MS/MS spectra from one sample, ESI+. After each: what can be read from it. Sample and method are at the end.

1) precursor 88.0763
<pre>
56.9655:72;
60.0452:715 "C2H6NO+ loss of C2H4";
70.0659:320 "C4H8N+ loss of H2O";
71.0135:121;
71.0498:46 "C4H7O+ loss of NH3";
79.0184:47;
88.0764:1000 "C4H10NO+ (precursor)"
</pre>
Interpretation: C4H10NO+; most likely C4H9NO as [M+H]+. No structure assigned. Elutes at 0.1 min.
Structure candidates for C4H9NO [M+H]+, most likely first: N-ethylacetamide, CCNC(C)=O, p=0.43 | 3-methylazetidin-2-ol, CC1CNC1O, p=0.06 | 1-methylazetidin-2-ol, CN1CCC1O, p=0.06 | 2-methylazetidin-2-ol, CC1(O)CCN1, p=0.04 | something else, p=0.41

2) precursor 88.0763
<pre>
50.9583:54;
56.0504:54 "C3H6N+ loss of CH4O";
56.9655:188;
60.0452:727 "C2H6NO+ loss of C2H4";
60.0816:49 "C3H10N+ loss of CO";
70.0658:459 "C4H8N+ loss of H2O";
71.0135:156;
71.0499:104 "C4H7O+ loss of NH3";
88.0763:1000 "C4H10NO+ (precursor)"
</pre>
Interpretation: C4H10NO+; most likely C4H9NO as [M+H]+. No structure assigned. Elutes at 0.9 min.
Structure candidates for C4H9NO [M+H]+, most likely first: N-ethylacetamide, CCNC(C)=O, p=0.43 | 3-methylazetidin-2-ol, CC1CNC1O, p=0.06 | 1-methylazetidin-2-ol, CN1CCC1O, p=0.06 | 2-methylazetidin-2-ol, CC1(O)CCN1, p=0.04 | something else, p=0.41

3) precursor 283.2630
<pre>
56.9938:33;
57.0707:43 "C4H9+";
67.0550:77 "C5H7+";
69.0706:127 "C5H9+";
79.0548:61 "C6H7+";
81.0705:172 "C6H9+";
83.0642:34;
83.0861:105 "C6H11+";
85.0656:36 "C5H9O+";
93.0703:43 "C7H9+";
95.0862:199 "C7H11+";
97.1015:81 "C7H13+";
102.9527:37;
109.1017:162 "C8H13+";
121.1014:66 "C9H13+";
129.8734:34;
135.1172:61 "C10H15+";
149.1327:100 "C11H17+";
161.9134:38;
163.1475:44;
190.8730:57;
208.8840:70;
213.8891:71;
228.0144:40;
230.1529:45;
231.8444:44;
231.9000:132;
236.8790:110;
241.8837:85;
247.2421:49 "C18H31+ loss of 2 H2O";
259.8948:96;
264.8722:56;
265.2525:139 "C18H33O+ loss of H2O";
272.9644:42;
283.2635:1000 "C18H35O2+ (precursor)"
</pre>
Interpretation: Composition C18H35O2+; not identified further. Elutes at 1.5 min.

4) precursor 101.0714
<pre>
51.9381:57;
55.0550:381;
59.0611:1000 "C2H7N2+ loss of C2H2O";
83.0497:85;
83.0609:138 "C4H7N2+ loss of H2O";
89.0024:57;
101.0713:237 "C4H9N2O+ (precursor)"
</pre>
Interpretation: C4H9N2O+; most likely C4H8N2O as [M+H]+. No structure assigned. Elutes at 2.2 min.
Structure candidates for C4H8N2O [M+H]+, most likely first: N'-ethenylacetohydrazide, C=CNNC(C)=O, p=0.11 | something else, p=0.89

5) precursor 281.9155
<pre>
245.8952:105 "C4H3KNO3P2S+ loss of 2 H2O";
263.9052:1000 "C4H5KNO4P2S+ loss of H2O";
281.9158:213 "C4H7KNO5P2S+ (precursor)"
</pre>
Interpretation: Composition C4H7KNO5P2S+; not identified further. Elutes at 3.2 min.

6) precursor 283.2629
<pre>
50.0761:36;
53.9810:31;
57.0705:69 "C4H9+";
67.0549:64 "C5H7+";
69.0706:82 "C5H9+";
71.0497:38 "C4H7O+";
81.0704:169 "C6H9+";
83.0861:171 "C6H11+";
95.0862:214 "C7H11+";
97.1016:64 "C7H13+";
109.1016:110 "C8H13+";
121.1015:103 "C9H13+";
134.8481:35;
135.1167:103 "C10H15+";
136.8208:44;
149.1327:50 "C11H17+";
151.1485:55 "C11H19+";
170.0922:40;
177.1488:38;
190.8728:40;
208.8831:76;
213.8881:58;
231.8996:63;
236.8779:65;
237.0224:35;
240.8223:45;
241.8839:101;
247.2425:64 "C18H31+ loss of 2 H2O";
259.8947:106;
264.8727:85;
264.9048:120;
265.2517:109;
283.2635:1000 "C18H35O2+ (precursor)"
</pre>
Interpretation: Composition C18H35O2+; not identified further. Elutes at 3.2 min.

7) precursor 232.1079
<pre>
146.0601:70 "C9H8NO+ loss of C3H6N2O";
162.0551:164 "C9H8NO2+ loss of C3H6N2";
173.0711:89 "C10H9N2O+ loss of C2H5NO";
174.0551:1000 "C10H8NO2+ loss of C2H6N2";
191.0816:86 "C10H11N2O2+ loss of C2H3N";
213.9228:62;
215.0816:103 "C12H11N2O2+ loss of NH3";
232.1082:855 "C12H14N3O2+ (precursor)"
</pre>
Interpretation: Composition C12H14N3O2+; not identified further. Elutes at 4.2 min.

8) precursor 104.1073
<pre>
58.0658:223 "C3H8N+ loss of C2H6O";
60.0815:167 "C3H10N+ loss of C2H4O";
66.0550:57;
69.0706:191 "C5H9+ loss of H2O + NH3";
72.9629:59;
83.9455:55;
86.0971:973 "C5H12N+ loss of H2O";
96.9586:63;
97.8750:63;
104.1074:1000 "C5H14NO+ (precursor)"
</pre>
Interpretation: Composition C5H14NO+; not identified further. Elutes at 5.5 min.

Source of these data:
Mass spectrometer: Q Exactive
Method: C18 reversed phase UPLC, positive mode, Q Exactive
Run type: blank
Data set: Massive Cotton pos gutcontent faeces
Accession: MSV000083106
